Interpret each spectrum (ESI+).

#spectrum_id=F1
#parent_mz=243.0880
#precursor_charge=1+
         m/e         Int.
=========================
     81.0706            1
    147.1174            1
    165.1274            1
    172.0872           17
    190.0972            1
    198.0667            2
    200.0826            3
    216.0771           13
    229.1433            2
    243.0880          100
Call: Level 2: lumichrome | C12H10N4O2 | [M+H]+ | Cc1cc2nc3[nH]c(=O)[nH]c(=O)c3nc2cc1C. Belongs to Pteridines and derivatives. RT 8.2 min.
Peak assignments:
172.0872 C10H10N3+ (loss of C2HNO2)
198.0667 C11H8N3O+ (loss of CH3NO)
200.0826 C11H10N3O+ (loss of HNCO)
216.0771 C11H10N3O2+ (loss of HCN)
243.0880 C12H11N4O2+ (precursor)

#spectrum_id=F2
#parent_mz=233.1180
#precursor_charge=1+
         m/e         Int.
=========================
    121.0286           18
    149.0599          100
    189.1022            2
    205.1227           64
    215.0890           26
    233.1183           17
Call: Composition C14H17O3+; not identified further. Class: Organooxygen compounds. RT 8.2 min.
Peak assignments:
121.0286 C7H5O2+
149.0599 C9H9O2+ (loss of C5H8O)
205.1227 C13H17O2+ (loss of CO)
233.1183 C14H17O3+ (precursor)

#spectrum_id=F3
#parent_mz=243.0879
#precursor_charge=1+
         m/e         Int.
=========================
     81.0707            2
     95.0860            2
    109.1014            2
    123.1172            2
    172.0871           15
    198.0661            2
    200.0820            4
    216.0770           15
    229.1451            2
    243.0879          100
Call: [M+H]+ of C12H10N4O2. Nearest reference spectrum lumichrome, Cc1cc2nc3[nH]c(=O)[nH]c(=O)c3nc2cc1C; the fit is partial, so an isomer is as likely. Belongs to Organoheterocyclic compounds / Pteridines and derivatives. RT 8.4 min.
Peak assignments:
172.0871 C10H10N3+ (loss of C2HNO2)
198.0661 C11H8N3O+ (loss of CH3NO)
200.0820 C11H10N3O+ (loss of HNCO)
216.0770 C11H10N3O2+ (loss of HCN)
243.0879 C12H11N4O2+ (precursor)

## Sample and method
Organism: Mus musculus
Instrument: Q Exactive
Preparation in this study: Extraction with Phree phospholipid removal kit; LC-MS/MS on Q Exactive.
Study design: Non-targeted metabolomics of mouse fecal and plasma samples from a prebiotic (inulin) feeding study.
Sample: treatment: inulin prebiotic; extract: Phree phospholipid removal kit; material: plasma
Study: Plasma and Fecal Samples
